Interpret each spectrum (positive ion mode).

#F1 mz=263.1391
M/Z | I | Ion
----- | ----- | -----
56.966 | 3 | 
69.034 | 2 | 
70.066 | 3 | 
84.045 | 16 | C4H6NO+
85.029 | 25 | C4H5O2+
95.013 | 3 | 
101.009 | 2 | 
102.055 | 12 | C4H8NO2+
117.070 | 2 | 
118.066 | 4 | 
119.019 | 13 | 
119.073 | 3 | 
130.050 | 100 | C5H8NO3+
132.044 | 3 | 
134.097 | 98 | C9H12N+
137.029 | 3 | 
143.019 | 14 | 
161.030 | 45 | 
179.041 | 2 | 
184.046 | 4 | 
203.040 | 18 | 
203.070 | 3 | 
221.051 | 2 | 
245.128 | 6 | C14H17N2O2+ loss of H2O
246.113 | 4 | 
263.141 | 22 | C14H19N2O3+ precursor
Assignment: Ion formula C14H19N2O3+; adduct and structure open. CE 27.5.

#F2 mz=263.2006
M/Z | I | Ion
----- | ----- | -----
55.055 | 28 | C4H7+
57.071 | 58 | C4H9+
67.055 | 65 | C5H7+
69.071 | 23 | C5H9+
79.055 | 61 | C6H7+
81.071 | 67 | C6H9+
83.086 | 14 | C6H11+
85.065 | 41 | C5H9O+
91.055 | 43 | C7H7+
93.071 | 73 | C7H9+
95.050 | 13 | C6H7O+
95.086 | 56 | C7H11+
97.065 | 8 | C6H9O+
97.102 | 7 | C7H13+
100.954 | 6 | 
104.993 | 25 | 
105.071 | 37 | C8H9+
107.086 | 40 | C8H11+
109.065 | 9 | C7H9O+
109.102 | 19 | C8H13+
117.071 | 7 | C9H9+
119.086 | 24 | C9H11+
121.101 | 43 | C9H13+
123.118 | 6 | C9H15+
133.101 | 23 | C10H13+
135.117 | 22 | C10H15+
137.096 | 23 | C9H13O+
147.116 | 15 | C11H15+
149.133 | 9 | C11H17+
153.091 | 7 | C9H13O2+
161.133 | 14 | C12H17+
171.118 | 9 | 
179.143 | 65 | C12H19O+ loss of C5H8O
245.187 | 6 | 
245.226 | 8 | 
263.201 | 100 | C17H27O2+ precursor
Assignment: Ion formula C17H27O2+; adduct and structure open. Class: Fatty Acyls. CE 27.5.

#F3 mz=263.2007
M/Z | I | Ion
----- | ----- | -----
55.019 | 18 | C3H3O+
55.055 | 19 | C4H7+
56.966 | 5 | 
57.071 | 7 | C4H9+
67.055 | 29 | C5H7+
69.071 | 21 | C5H9+
71.086 | 7 | C5H11+
79.055 | 58 | C6H7+
81.071 | 41 | C6H9+
83.050 | 10 | C5H7O+
83.086 | 11 | C6H11+
85.065 | 6 | C5H9O+
91.055 | 29 | C7H7+
93.070 | 79 | C7H9+
95.050 | 12 | C6H7O+
95.086 | 32 | C7H11+
97.065 | 38 | C6H9O+
104.993 | 15 | 
105.070 | 15 | C8H9+
107.086 | 46 | C8H11+
109.065 | 6 | C7H9O+
109.102 | 14 | C8H13+
117.070 | 5 | C9H9+
119.086 | 16 | C9H11+
121.102 | 40 | C9H13+
131.085 | 8 | C10H11+
133.101 | 19 | C10H13+
135.117 | 25 | C10H15+
143.085 | 5 | C11H11+
147.117 | 12 | C11H15+
149.133 | 15 | C11H17+
151.112 | 6 | C10H15O+
159.117 | 5 | C12H15+
161.133 | 9 | C12H17+
245.191 | 5 | C17H25O+ loss of H2O
263.201 | 100 | C17H27O2+ precursor
Assignment: Ion formula C17H27O2+; adduct and structure open. Class: Fatty Acyls. CE 27.5.

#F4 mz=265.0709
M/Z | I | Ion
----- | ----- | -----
67.055 | 1 | C5H7+
70.066 | 1 | 
79.055 | 1 | C6H7+
81.034 | 1 | C5H5O+
81.070 | 1 | C6H9+
91.055 | 1 | C7H7+
93.070 | 1 | C7H9+
95.050 | 1 | C6H7O+
95.086 | 1 | 
97.029 | 1 | C5H5O2+
105.070 | 1 | C8H9+
107.086 | 1 | 
109.029 | 2 | C6H5O2+
114.103 | 2 | 
116.987 | 1 | 
119.086 | 1 | C9H11+
121.029 | 2 | C7H5O2+
121.101 | 1 | 
131.086 | 1 | C10H11+
133.101 | 1 | C10H13+
136.062 | 2 | 
137.060 | 1 | C8H9O2+
163.040 | 2 | C9H7O3+
167.034 | 4 | C8H7O4+ loss of C5H6O2
176.047 | 1 | 
187.075 | 1 | C12H11O2+ loss of CH2O4
204.042 | 13 | C11H8O4+•
205.050 | 9 | C11H9O4+ loss of C2H4O2
206.058 | 8 | C11H10O4+•
219.066 | 13 | C12H11O4+ loss of CH2O2
219.086 | 1 | 
219.101 | 1 | 
232.037 | 4 | C12H8O5+•
247.098 | 1 | 
250.048 | 15 | C12H10O6+•
265.071 | 100 | C13H13O6+ precursor
Assignment: C13H13O6+; most likely C13H12O6 as [M+H]+. No structure assigned. Class: Benzopyrans. CE 27.5.

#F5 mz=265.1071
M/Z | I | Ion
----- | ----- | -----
67.055 | 8 | C5H7+
69.071 | 11 | C5H9+
79.055 | 7 | C6H7+
81.071 | 12 | C6H9+
83.086 | 7 | C6H11+
91.055 | 8 | C7H7+
93.070 | 8 | C7H9+
95.086 | 11 | C7H11+
103.055 | 8 | C8H7+
105.070 | 6 | C8H9+
109.102 | 8 | C8H13+
115.055 | 8 | C9H7+
117.070 | 8 | C9H9+
121.101 | 7 | C9H13+
131.049 | 12 | C9H7O+
131.086 | 12 | C10H11+
141.070 | 16 | C11H9+
145.065 | 13 | C10H9O+
149.060 | 25 | C9H9O2+
159.081 | 12 | C11H11O+
161.060 | 13 | C10H9O2+
163.039 | 17 | C9H7O3+
167.071 | 7 | C9H11O3+ loss of C5H6O2
169.065 | 22 | C12H9O+ loss of C2H8O4
173.060 | 16 | C11H9O2+ loss of C3H8O3
176.047 | 11 | C10H8O3+•
177.055 | 64 | C10H9O3+ loss of C4H8O2
177.090 | 10 | 
187.076 | 24 | C12H11O2+ loss of C2H6O3
189.055 | 12 | C11H9O3+ loss of C3H8O2
197.060 | 16 | C13H9O2+ loss of CH8O3
205.086 | 45 | C12H13O3+ loss of C2H4O2
215.070 | 100 | C13H11O3+ loss of CH6O2
233.081 | 26 | C13H13O4+ loss of CH4O
247.096 | 11 | C14H15O4+ loss of H2O
265.108 | 18 | C14H17O5+ precursor
Assignment: Ion formula C14H17O5+; adduct and structure open. CE 27.5.

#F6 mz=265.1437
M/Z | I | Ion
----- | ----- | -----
67.055 | 40 | C5H7+
69.034 | 46 | C4H5O+
79.055 | 31 | C6H7+
91.055 | 53 | C7H7+
93.071 | 46 | C7H9+
95.050 | 52 | C6H7O+
95.086 | 39 | C7H11+
105.070 | 73 | C8H9+
109.065 | 33 | C7H9O+
111.044 | 29 | C6H7O2+
119.086 | 95 | C9H11+
121.065 | 57 | C8H9O+
123.080 | 39 | C8H11O+
131.086 | 41 | C10H11+
135.080 | 93 | C9H11O+
145.101 | 37 | C11H13+
147.081 | 53 | C10H11O+
157.101 | 31 | C12H13+
158.073 | 26 | C11H10O+•
159.080 | 39 | C11H11O+
159.117 | 46 | C12H15+
161.096 | 43 | C11H13O+
165.091 | 38 | C10H13O2+
172.089 | 33 | C12H12O+•
175.076 | 99 | C11H11O2+ loss of C4H10O2
175.112 | 50 | C12H15O+ loss of C3H6O3
177.055 | 26 | C10H9O3+ loss of C5H12O
187.112 | 39 | C13H15O+ loss of C2H6O3
193.086 | 31 | C11H13O3+ loss of C4H8O
201.128 | 50 | C14H17O+ loss of CH2O2 + H2O
203.107 | 66 | C13H15O2+ loss of C2H6O2
211.112 | 29 | C15H15O+ loss of 3 H2O
217.123 | 29 | C14H17O2+ loss of CH4O2
229.122 | 37 | C15H17O2+ loss of 2 H2O
247.133 | 76 | C15H19O3+ loss of H2O
265.145 | 100 | C15H21O4+ precursor
Assignment: Ion formula C15H21O4+; adduct and structure open. CE 27.5.

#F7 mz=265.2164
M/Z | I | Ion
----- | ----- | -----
55.055 | 10 | C4H7+
56.965 | 2 | 
57.071 | 7 | C4H9+
65.039 | 4 | 
67.055 | 99 | C5H7+
69.071 | 12 | C5H9+
71.050 | 3 | 
79.055 | 12 | C6H7+
81.071 | 100 | C6H9+
83.086 | 6 | C6H11+
91.055 | 4 | C7H7+
93.071 | 12 | C7H9+
95.086 | 85 | C7H11+
97.065 | 2 | 
105.070 | 3 | 
107.086 | 10 | C8H11+
109.102 | 70 | C8H13+
119.086 | 3 | 
121.102 | 7 | C9H13+
123.117 | 33 | C9H15+
131.086 | 3 | 
133.101 | 4 | 
135.081 | 2 | 
135.117 | 5 | C10H15+
137.133 | 8 | C10H17+
145.102 | 3 | 
147.117 | 4 | 
149.133 | 4 | C11H17+
173.132 | 4 | 
177.128 | 3 | 
181.122 | 2 | 
195.138 | 4 | 
209.154 | 5 | C13H21O2+ loss of C4H8
229.195 | 3 | 
247.206 | 6 | C17H27O+ loss of H2O
265.216 | 88 | C17H29O2+ precursor
Assignment: Ion formula C17H29O2+; adduct and structure open. CE 27.5.

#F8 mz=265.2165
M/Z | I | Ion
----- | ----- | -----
55.055 | 9 | C4H7+
56.966 | 3 | 
57.071 | 3 | 
67.055 | 100 | C5H7+
69.071 | 11 | C5H9+
79.055 | 12 | C6H7+
81.071 | 97 | C6H9+
83.050 | 3 | 
83.086 | 5 | C6H11+
85.065 | 3 | 
91.055 | 5 | C7H7+
93.071 | 14 | C7H9+
95.086 | 87 | C7H11+
97.101 | 3 | 
105.071 | 4 | 
107.086 | 11 | C8H11+
109.102 | 64 | C8H13+
117.070 | 3 | 
119.086 | 3 | 
121.102 | 7 | C9H13+
123.081 | 2 | 
123.117 | 31 | C9H15+
131.085 | 4 | 
133.101 | 3 | 
135.117 | 6 | C10H15+
137.133 | 5 | C10H17+
145.101 | 2 | 
147.117 | 4 | C11H15+
149.096 | 3 | 
149.133 | 4 | C11H17+
159.118 | 3 | 
187.148 | 3 | 
209.153 | 4 | 
229.196 | 3 | 
247.205 | 3 | 
265.217 | 70 | C17H29O2+ precursor
Assignment: Ion formula C17H29O2+; adduct and structure open. CE 27.5.

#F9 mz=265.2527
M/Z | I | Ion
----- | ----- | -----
55.055 | 44 | C4H7+
57.071 | 16 | C4H9+
60.023 | 3 | 
67.055 | 43 | C5H7+
69.071 | 65 | C5H9+
71.050 | 4 | C4H7O+
71.086 | 11 | C5H11+
79.055 | 21 | C6H7+
81.071 | 49 | C6H9+
83.086 | 39 | C6H11+
85.065 | 3 | C5H9O+
85.102 | 7 | C6H13+
93.071 | 29 | C7H9+
95.050 | 3 | C6H7O+
95.086 | 47 | C7H11+
97.065 | 13 | C6H9O+
97.102 | 31 | C7H13+
99.081 | 3 | C6H11O+
107.086 | 16 | C8H11+
109.102 | 22 | C8H13+
111.081 | 11 | C7H11O+
111.117 | 9 | C8H15+
119.086 | 5 | C9H11+
121.102 | 41 | C9H13+
123.117 | 10 | C9H15+
125.097 | 4 | C8H13O+
135.117 | 30 | C10H15+
137.133 | 4 | C10H17+
149.133 | 15 | C11H17+
151.148 | 4 | C11H19+
163.148 | 5 | C12H19+
165.164 | 6 | C12H21+
213.933 | 3 | 
214.013 | 3 | 
247.243 | 40 | C18H31+ loss of H2O
265.253 | 100 | C18H33O+ precursor
Assignment: C18H33O+; most likely C18H34O2 as [M+H-H2O]+. No structure assigned. Class: Fatty Acyls. CE 27.5.

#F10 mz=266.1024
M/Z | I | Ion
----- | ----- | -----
70.066 | 50 | C4H8N+
81.034 | 8 | C5H5O+
109.029 | 15 | C6H5O2+
127.040 | 3 | 
130.086 | 100 | C6H12NO2+
137.023 | 78 | C7H5O3+
206.082 | 2 | 
266.105 | 5 | C13H16NO5+ precursor
Assignment: C13H16NO5+; most likely C13H15NO5 as [M+H]+. No structure assigned. CE 27.5.
Candidates for C13H15NO5 [M+H]+, with the chance of each: methyl 1-(2,5-dihydroxybenzoyl)pyrrolidine-2-carboxylate, COC(=O)C1CCCN1C(=O)c1cc(O)ccc1O 0.22; 2-[1-(2,5-dihydroxybenzoyl)pyrrolidin-2-yl]acetic acid, O=C(O)CC1CCCN1C(=O)c1cc(O)ccc1O 0.04; methyl 1-(2,3-dihydroxybenzoyl)pyrrolidine-2-carboxylate, COC(=O)C1CCCN1C(=O)c1cccc(O)c1O 0.04; none of these 0.70

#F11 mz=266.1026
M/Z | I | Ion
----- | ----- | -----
53.040 | 4 | 
70.066 | 4 | 
81.034 | 24 | C5H5O+
109.029 | 100 | C6H5O2+
112.076 | 3 | 
266.102 | 6 | C13H16NO5+ precursor
Assignment: Ion formula C13H16NO5+; adduct and structure open. CE 27.5.

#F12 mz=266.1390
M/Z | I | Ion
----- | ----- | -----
55.055 | 8 | C4H7+
56.965 | 15 | 
67.055 | 13 | C5H7+
70.066 | 7 | C4H8N+
81.034 | 10 | C5H5O+
81.070 | 8 | C6H9+
91.055 | 13 | C7H7+
93.071 | 9 | C7H9+
95.086 | 11 | C7H11+
98.976 | 23 | 
105.070 | 15 | C8H9+
107.050 | 6 | C7H7O+
109.029 | 19 | C6H5O2+
116.986 | 24 | 
119.086 | 7 | C9H11+
132.081 | 7 | C9H10N+
133.088 | 17 | 
134.096 | 16 | C9H12N+
134.997 | 10 | 
137.060 | 7 | C8H9O2+
148.112 | 65 | C10H14N+
158.997 | 12 | 
160.112 | 62 | C11H14N+
161.060 | 11 | C10H9O2+
162.128 | 11 | C11H16N+
165.115 | 8 | 
174.064 | 6 | 
177.007 | 17 | 
178.122 | 9 | C11H16NO+ loss of C3H4O3
185.133 | 8 | 
192.138 | 51 | C12H18NO+ loss of C2H2O3
206.118 | 49 | C12H16NO2+ loss of C2H4O2
220.133 | 100 | C13H18NO2+ loss of CH2O2
239.034 | 7 | 
248.129 | 15 | C14H18NO3+ loss of H2O
266.139 | 36 | C14H20NO4+ precursor
Assignment: Ion formula C14H20NO4+; adduct and structure open. CE 27.5.

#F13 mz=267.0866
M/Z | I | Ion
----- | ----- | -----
61.029 | 7 | C2H5O2+
69.071 | 6 | C5H9+
70.066 | 15 | 
73.029 | 4 | 
85.029 | 4 | 
91.055 | 6 | C7H7+
97.029 | 8 | C5H5O2+
103.039 | 8 | C4H7O3+
103.054 | 3 | 
105.070 | 6 | C8H9+
115.054 | 5 | C9H7+
119.050 | 11 | C8H7O+
132.045 | 3 | 
133.029 | 5 | C8H5O2+
133.065 | 5 | C9H9O+
136.062 | 6 | 
137.060 | 5 | C8H9O2+
147.044 | 22 | C9H7O2+
153.055 | 24 | C8H9O3+
161.060 | 11 | C10H9O2+
162.031 | 11 | C9H6O3+•
165.055 | 5 | C9H9O3+
167.070 | 6 | C9H11O3+
171.044 | 3 | 
175.039 | 4 | 
177.055 | 100 | C10H9O3+ loss of C3H6O3
179.070 | 4 | 
179.083 | 14 | 
189.055 | 7 | C11H9O3+ loss of C2H6O3
192.042 | 11 | C10H8O4+•
203.070 | 9 | C12H11O3+ loss of CH2O2 + H2O
205.049 | 9 | C11H9O4+ loss of C2H6O2
207.065 | 22 | C11H11O4+ loss of C2H4O2
231.065 | 9 | 
249.075 | 7 | 
267.084 | 13 | C13H15O6+ precursor
Assignment: Level 4: C13H14O6 | [M+H]+. CE 27.5.

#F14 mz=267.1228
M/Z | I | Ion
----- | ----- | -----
67.055 | 3 | 
69.071 | 3 | 
79.055 | 4 | 
81.034 | 17 | C5H5O+
91.055 | 6 | C7H7+
93.071 | 3 | 
97.065 | 5 | C6H9O+
105.070 | 6 | C8H9+
107.050 | 3 | 
109.029 | 8 | C6H5O2+
115.055 | 3 | 
116.063 | 3 | 
128.062 | 6 | 
129.070 | 14 | C10H9+
131.086 | 16 | C10H11+
133.066 | 3 | 
141.070 | 7 | C11H9+
142.078 | 3 | 
143.086 | 3 | 
144.057 | 8 | 
145.065 | 4 | 
157.065 | 8 | C11H9O+
159.081 | 22 | C11H11O+
161.060 | 5 | C10H9O2+
161.096 | 5 | C11H13O+
170.073 | 4 | 
171.080 | 3 | 
173.060 | 4 | 
175.076 | 4 | 
187.075 | 15 | C12H11O2+ loss of C2H8O3
189.091 | 7 | C12H13O2+ loss of C2H6O3
193.123 | 3 | 
203.071 | 3 | 
204.079 | 8 | 
219.102 | 6 | C13H15O3+ loss of CH4O2
249.112 | 100 | C14H17O4+ loss of H2O
Assignment: C14H19O5+; most likely C14H18O5 as [M+H]+. No structure assigned. CE 27.5.

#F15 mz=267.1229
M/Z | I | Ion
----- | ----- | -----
55.055 | 7 | C4H7+
57.035 | 11 | C3H5O+
59.050 | 8 | C3H7O+
67.055 | 11 | C5H7+
70.979 | 8 | 
79.055 | 10 | C6H7+
81.034 | 67 | C5H5O+
81.070 | 11 | C6H9+
82.038 | 9 | 
83.086 | 9 | C6H11+
91.055 | 18 | C7H7+
95.050 | 13 | C6H7O+
95.086 | 8 | C7H11+
97.065 | 8 | C6H9O+
98.976 | 8 | 
105.070 | 26 | C8H9+
109.029 | 77 | C6H5O2+
110.032 | 53 | 
119.086 | 9 | C9H11+
129.070 | 16 | C10H9+
131.085 | 17 | C10H11+
133.065 | 18 | C9H9O+
146.036 | 26 | C9H6O2+•
153.055 | 7 | C8H9O3+
159.081 | 20 | C11H11O+
161.060 | 28 | C10H9O2+
177.055 | 12 | C10H9O3+ loss of C4H10O2
178.063 | 77 | C10H10O3+•
187.076 | 13 | C12H11O2+ loss of C2H8O3
189.091 | 7 | C12H13O2+ loss of C2H6O3
191.071 | 11 | C11H11O3+ loss of C3H8O2
193.086 | 29 | C11H13O3+ loss of C3H6O2
193.123 | 12 | C12H17O2+ loss of C2H2O3
204.078 | 7 | 
231.102 | 7 | C14H15O3+ loss of 2 H2O
249.112 | 100 | C14H17O4+ loss of H2O
Assignment: Ion formula C14H19O5+; adduct and structure open. CE 27.5.

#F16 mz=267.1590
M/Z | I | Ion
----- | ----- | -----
53.039 | 3 | 
55.019 | 2 | 
55.055 | 5 | C4H7+
57.034 | 21 | C3H5O+
67.055 | 9 | C5H7+
79.055 | 11 | C6H7+
81.034 | 100 | C5H5O+
81.071 | 13 | C6H9+
83.050 | 6 | C5H7O+
83.086 | 15 | C6H11+
91.055 | 15 | C7H7+
93.070 | 9 | C7H9+
95.050 | 22 | C6H7O+
95.086 | 4 | 
97.029 | 3 | 
105.070 | 13 | C8H9+
107.050 | 6 | C7H7O+
107.086 | 4 | 
109.065 | 4 | 
111.081 | 7 | C7H11O+
119.086 | 10 | C9H11+
121.065 | 2 | 
121.101 | 5 | C9H13+
129.070 | 8 | C10H9+
131.086 | 9 | C10H11+
133.065 | 3 | 
133.101 | 5 | C10H13+
142.078 | 3 | 
147.080 | 2 | 
147.117 | 8 | C11H15+
149.096 | 4 | 
157.101 | 10 | C12H13+
175.112 | 8 | C12H15O+ loss of C3H8O3
193.122 | 23 | C12H17O2+ loss of C3H6O2
211.133 | 4 | C12H19O3+ loss of C3H4O
267.159 | 76 | C15H23O4+ precursor
Assignment: Ion formula C15H23O4+; adduct and structure open. CE 27.5.

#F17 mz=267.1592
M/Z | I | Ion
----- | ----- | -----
53.039 | 5 | C4H5+
55.055 | 6 | C4H7+
57.034 | 20 | C3H5O+
67.055 | 11 | C5H7+
69.034 | 2 | 
69.071 | 3 | 
79.055 | 11 | C6H7+
81.034 | 100 | C5H5O+
81.071 | 12 | C6H9+
83.050 | 6 | C5H7O+
83.086 | 16 | C6H11+
91.055 | 18 | C7H7+
93.071 | 8 | C7H9+
95.050 | 22 | C6H7O+
95.086 | 5 | C7H11+
97.102 | 3 | 
105.070 | 12 | C8H9+
107.049 | 5 | C7H7O+
107.086 | 4 | 
109.065 | 4 | C7H9O+
111.081 | 7 | C7H11O+
119.086 | 10 | C9H11+
121.102 | 4 | C9H13+
129.070 | 8 | C10H9+
131.086 | 7 | C10H11+
133.101 | 4 | 
137.096 | 2 | 
142.078 | 2 | 
147.081 | 3 | 
147.117 | 9 | C11H15+
149.096 | 4 | 
157.101 | 9 | C12H13+
175.112 | 10 | C12H15O+ loss of C3H8O3
193.123 | 25 | C12H17O2+ loss of C3H6O2
211.133 | 4 | 
267.159 | 79 | C15H23O4+ precursor
Assignment: Ion formula C15H23O4+; adduct and structure open. CE 27.5.

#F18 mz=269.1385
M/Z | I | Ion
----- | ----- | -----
55.055 | 13 | C4H7+
57.034 | 12 | C3H5O+
67.055 | 42 | C5H7+
69.071 | 15 | C5H9+
71.050 | 8 | C4H7O+
79.055 | 24 | C6H7+
81.071 | 50 | C6H9+
83.086 | 10 | C6H11+
91.055 | 20 | C7H7+
93.071 | 33 | C7H9+
95.086 | 25 | C7H11+
97.065 | 7 | C6H9O+
103.055 | 8 | C8H7+
105.070 | 12 | C8H9+
107.049 | 9 | C7H7O+
107.086 | 22 | C8H11+
109.102 | 10 | C8H13+
117.070 | 8 | C9H9+
119.086 | 7 | C9H11+
120.057 | 9 | 
121.102 | 14 | C9H13+
131.086 | 7 | C10H11+
133.101 | 10 | C10H13+
135.081 | 8 | C9H11O+
135.117 | 8 | C10H15+
147.044 | 17 | C9H7O2+
148.052 | 8 | 
149.133 | 16 | C11H17+
154.062 | 25 | C8H10O3+•
159.117 | 14 | C12H15+
163.076 | 26 | C10H11O2+
165.055 | 14 | C9H9O3+
177.128 | 8 | C12H17O+ loss of C2H4O4
180.078 | 100 | C10H12O3+•
193.086 | 7 | C11H13O3+ loss of C3H8O2
195.102 | 72 | C11H15O3+ loss of C3H6O2
Assignment: C14H21O5+; most likely C14H20O5 as [M+H]+. No structure assigned. CE 27.5.

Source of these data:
Organism listed for the study: Macadamia ternifolia
MS platform: Q Exactive
Study: Reference metabolome of Macadamia ternifolia, several tissues, redundant spectra removed
